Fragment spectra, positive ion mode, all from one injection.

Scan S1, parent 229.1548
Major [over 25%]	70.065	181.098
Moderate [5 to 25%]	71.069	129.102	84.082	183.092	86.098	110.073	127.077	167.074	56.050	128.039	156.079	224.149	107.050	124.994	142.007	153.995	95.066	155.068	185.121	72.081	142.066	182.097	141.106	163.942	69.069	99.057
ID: The ion is C11H21N2O3+. Likely class: Carboxylic acids and derivatives. May be an in-source fragment. Retention time: 7.6 min.
Peak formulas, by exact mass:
  56.050 = C3H6N+
  70.065 = C4H8N+
  72.081 = C4H10N+
  84.082 = C5H10N+
  107.050 = C7H7O+
  129.102 = C6H13N2O+
  181.098 = C9H13N2O2+

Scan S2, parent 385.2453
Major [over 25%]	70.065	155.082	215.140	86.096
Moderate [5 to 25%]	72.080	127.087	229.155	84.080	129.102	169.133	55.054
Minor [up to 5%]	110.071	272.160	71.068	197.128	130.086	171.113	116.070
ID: Likely formula C18H32N4O5 ([M+H]+, ion C18H33N4O5+). Retention time: 7.6 min.
Peak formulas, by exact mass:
  55.054 = C4H7+
  70.065 = C4H8N+
  72.080 = C4H10N+
  84.080 = C5H10N+
  86.096 = C5H12N+
  110.071 = C5H8N3+
  127.087 = C6H11N2O+
  129.102 = C6H13N2O+
  155.082 = C7H11N2O2+
  169.133 = C9H17N2O+
  215.140 = C10H19N2O3+
  229.155 = C11H21N2O3+
  272.160 = C12H22N3O4+

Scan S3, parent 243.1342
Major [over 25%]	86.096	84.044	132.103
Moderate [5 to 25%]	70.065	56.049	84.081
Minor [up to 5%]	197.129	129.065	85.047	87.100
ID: The ion is C11H19N2O4+. Likely class: Carboxylic acids and derivatives. May be an in-source fragment. Retention time: 7.6 min.
Peak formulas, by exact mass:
  56.049 = C3H6N+
  70.065 = C4H8N+
  84.044 = C4H6NO+
  84.081 = C5H10N+
  86.096 = C5H12N+
  129.065 = C5H9N2O2+
  197.129 = C10H17N2O2+

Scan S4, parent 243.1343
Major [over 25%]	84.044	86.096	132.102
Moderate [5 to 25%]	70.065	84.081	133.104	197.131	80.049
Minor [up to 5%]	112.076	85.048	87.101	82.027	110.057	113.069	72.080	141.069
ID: The ion is C11H19N2O4+. Likely class: Carboxylic acids and derivatives. May be an in-source fragment. Retention time: 7.7 min.
Peak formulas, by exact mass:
  70.065 = C4H8N+
  80.049 = C5H6N+
  84.044 = C4H6NO+
  84.081 = C5H10N+
  86.096 = C5H12N+
  112.076 = C6H10NO+
  132.102 = C6H14NO2+

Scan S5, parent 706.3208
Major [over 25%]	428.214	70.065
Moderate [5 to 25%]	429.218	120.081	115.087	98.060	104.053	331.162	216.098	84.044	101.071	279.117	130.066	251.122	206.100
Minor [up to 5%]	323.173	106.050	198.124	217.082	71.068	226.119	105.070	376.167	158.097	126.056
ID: Likely formula C32H47N7O9S ([M+H]+, ion C32H48N7O9S+). Retention time: 7.7 min.
Peak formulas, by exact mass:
  70.065 = C4H8N+
  84.044 = C4H6NO+
  98.060 = C5H8NO+
  101.071 = C4H9N2O+
  104.053 = C4H10NS+
  106.050 = C3H8NO3+
  115.087 = C5H11N2O+
  120.081 = C8H10N+
  130.066 = C9H8N+
  198.124 = C9H16N3O2+
  216.098 = C8H14N3O4+
  251.122 = C13H19N2OS+
  323.173 = C15H23N4O4+
  331.162 = C13H23N4O6+
  428.214 = C18H30N5O7+
Possible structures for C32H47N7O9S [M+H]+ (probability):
  CSCCC(N)C(=O)NC(Cc1ccccc1)C(=O)N1CCCC1C(=O)N1CCCC1C(=O)NC(CCC(N)=O)C(=O)NC(CO)C(=O)O (in silico) 22%
  none of these 78%

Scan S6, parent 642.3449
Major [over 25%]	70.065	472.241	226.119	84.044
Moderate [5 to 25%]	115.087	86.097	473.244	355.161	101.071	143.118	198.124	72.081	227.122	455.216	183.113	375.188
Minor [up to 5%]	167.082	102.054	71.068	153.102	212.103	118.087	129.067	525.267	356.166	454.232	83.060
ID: Likely formula C28H47N7O10 ([M+H]+, ion C28H48N7O10+). Retention time: 7.7 min.
Peak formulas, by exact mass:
  70.065 = C4H8N+
  72.081 = C4H10N+
  84.044 = C4H6NO+
  86.097 = C5H12N+
  101.071 = C4H9N2O+
  115.087 = C5H11N2O+
  143.118 = C7H15N2O+
  167.082 = C8H11N2O2+
  183.113 = C9H15N2O2+
  198.124 = C9H16N3O2+
  226.119 = C10H16N3O3+
  375.188 = C15H27N4O7+
  472.241 = C20H34N5O8+

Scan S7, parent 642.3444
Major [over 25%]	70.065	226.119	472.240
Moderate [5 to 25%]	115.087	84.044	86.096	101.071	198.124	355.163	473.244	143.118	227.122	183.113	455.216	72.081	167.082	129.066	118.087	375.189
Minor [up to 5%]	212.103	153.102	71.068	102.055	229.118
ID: Likely formula C28H47N7O10 ([M+H]+, ion C28H48N7O10+). Retention time: 7.7 min.
Peak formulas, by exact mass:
  70.065 = C4H8N+
  72.081 = C4H10N+
  84.044 = C4H6NO+
  86.096 = C5H12N+
  101.071 = C4H9N2O+
  102.055 = C4H8NO2+
  115.087 = C5H11N2O+
  118.087 = C5H12NO2+
  129.066 = C5H9N2O2+
  143.118 = C7H15N2O+
  153.102 = C8H13N2O+
  167.082 = C8H11N2O2+
  183.113 = C9H15N2O2+
  198.124 = C9H16N3O2+
  212.103 = C9H14N3O3+
  226.119 = C10H16N3O3+
  375.189 = C15H27N4O7+
  472.240 = C20H34N5O8+

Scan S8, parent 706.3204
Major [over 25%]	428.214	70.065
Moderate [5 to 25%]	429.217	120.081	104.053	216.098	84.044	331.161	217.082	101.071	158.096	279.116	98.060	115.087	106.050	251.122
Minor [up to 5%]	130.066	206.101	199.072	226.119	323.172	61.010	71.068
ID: Likely formula C32H47N7O9S ([M+H]+, ion C32H48N7O9S+). Retention time: 7.7 min.
Peak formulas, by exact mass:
  70.065 = C4H8N+
  84.044 = C4H6NO+
  98.060 = C5H8NO+
  101.071 = C4H9N2O+
  104.053 = C4H10NS+
  106.050 = C3H8NO3+
  115.087 = C5H11N2O+
  120.081 = C8H10N+
  130.066 = C9H8N+
  158.096 = C11H12N+
  216.098 = C8H14N3O4+
  217.082 = C8H13N2O5+
  251.122 = C13H19N2OS+
  331.161 = C13H23N4O6+
Possible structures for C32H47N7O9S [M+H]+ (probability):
  CSCCC(N)C(=O)NC(Cc1ccccc1)C(=O)N1CCCC1C(=O)N1CCCC1C(=O)NC(CCC(N)=O)C(=O)NC(CO)C(=O)O (in silico) 18%
  none of these 82%

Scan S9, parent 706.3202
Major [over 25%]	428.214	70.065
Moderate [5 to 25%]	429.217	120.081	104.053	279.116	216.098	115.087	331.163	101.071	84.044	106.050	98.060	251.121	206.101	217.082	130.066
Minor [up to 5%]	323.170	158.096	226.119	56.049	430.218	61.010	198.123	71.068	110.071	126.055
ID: Likely formula C32H47N7O9S ([M+H]+, ion C32H48N7O9S+). Likely class: Polypeptides. Retention time: 7.7 min.
Peak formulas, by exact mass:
  56.049 = C3H6N+
  70.065 = C4H8N+
  84.044 = C4H6NO+
  98.060 = C5H8NO+
  101.071 = C4H9N2O+
  104.053 = C4H10NS+
  106.050 = C3H8NO3+
  115.087 = C5H11N2O+
  120.081 = C8H10N+
  130.066 = C9H8N+
  158.096 = C11H12N+
  216.098 = C8H14N3O4+
  217.082 = C8H13N2O5+
  226.119 = C10H16N3O3+
  251.121 = C13H19N2OS+
  323.170 = C14H27O8+
  428.214 = C18H30N5O7+
Possible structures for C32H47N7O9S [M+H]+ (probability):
  CSCCC(N)C(=O)NC(Cc1ccccc1)C(=O)N1CCCC1C(=O)N1CCCC1C(=O)NC(CCC(N)=O)C(=O)NC(CO)C(=O)O (in silico) 18%
  none of these 82%

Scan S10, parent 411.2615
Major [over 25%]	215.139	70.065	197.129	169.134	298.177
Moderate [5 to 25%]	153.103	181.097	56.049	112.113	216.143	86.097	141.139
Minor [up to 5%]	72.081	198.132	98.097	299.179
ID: Likely formula C20H34N4O5 ([M+H]+, ion C20H35N4O5+). Retention time: 7.7 min.
Peak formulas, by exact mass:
  56.049 = C3H6N+
  70.065 = C4H8N+
  72.081 = C4H10N+
  86.097 = C5H12N+
  112.113 = C7H14N+
  141.139 = C8H17N2+
  153.103 = C8H13N2O+
  169.134 = C9H17N2O+
  181.097 = C9H13N2O2+
  197.129 = C10H17N2O2+
  215.139 = C10H19N2O3+
  298.177 = C14H24N3O4+

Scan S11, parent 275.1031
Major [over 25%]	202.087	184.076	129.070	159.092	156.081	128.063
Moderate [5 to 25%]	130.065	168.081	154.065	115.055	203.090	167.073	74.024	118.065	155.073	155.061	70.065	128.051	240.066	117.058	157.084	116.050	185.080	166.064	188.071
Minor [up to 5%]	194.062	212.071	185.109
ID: C14H15N2O4+ fits the precursor and fragments; [M+H]+ of C14H14N2O4. Structure not assigned. Retention time: 7.7 min.
Peak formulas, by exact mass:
  70.065 = C4H8N+
  74.024 = C2H4NO2+
  115.055 = C9H7+
  116.050 = C8H6N+
  118.065 = C8H8N+
  128.051 = C9H6N+
  128.063 = C10H8+•
  129.070 = C10H9+
  130.065 = C9H8N+
  154.065 = C11H8N+
  155.061 = C10H7N2+
  156.081 = C11H10N+
  159.092 = C10H11N2+
  166.064 = C12H8N+
  168.081 = C12H10N+
  184.076 = C12H10NO+
  185.109 = C12H13N2+
  188.071 = C11H10NO2+
  202.087 = C12H12NO2+
  212.071 = C13H10NO2+
  240.066 = C14H10NO3+

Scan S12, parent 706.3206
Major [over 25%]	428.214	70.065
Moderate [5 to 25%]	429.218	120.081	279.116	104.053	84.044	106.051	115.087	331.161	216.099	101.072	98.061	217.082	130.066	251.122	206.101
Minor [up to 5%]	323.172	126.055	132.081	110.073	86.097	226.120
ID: Likely formula C32H47N7O9S ([M+H]+, ion C32H48N7O9S+). Retention time: 7.7 min.
Peak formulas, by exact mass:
  70.065 = C4H8N+
  84.044 = C4H6NO+
  98.061 = C5H8NO+
  101.072 = C4H9N2O+
  104.053 = C4H10NS+
  106.051 = C3H8NO3+
  115.087 = C5H11N2O+
  120.081 = C8H10N+
  126.055 = C6H8NO2+
  130.066 = C9H8N+
  217.082 = C8H13N2O5+
  251.122 = C13H19N2OS+
  323.172 = C15H23N4O4+
  331.161 = C13H23N4O6+
  428.214 = C18H30N5O7+
Possible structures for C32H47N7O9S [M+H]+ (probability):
  CSCCC(N)C(=O)NC(Cc1ccccc1)C(=O)N1CCCC1C(=O)N1CCCC1C(=O)NC(CCC(N)=O)C(=O)NC(CO)C(=O)O (in silico) 18%
  none of these 82%

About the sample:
Organism: Pseudomonas aeruginosa
Instrument: timsTOF Pro
Preparation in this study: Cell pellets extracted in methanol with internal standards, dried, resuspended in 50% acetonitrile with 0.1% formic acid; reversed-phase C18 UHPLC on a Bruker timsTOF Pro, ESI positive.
Sample: extract: methanol; medium: LB medium; time: grown to OD600 about 2; method: reversed-phase C18 LC-MS, ESI positive, timsTOF Pro; strain: isolate ESP027; material: bacterial cell pellet
Data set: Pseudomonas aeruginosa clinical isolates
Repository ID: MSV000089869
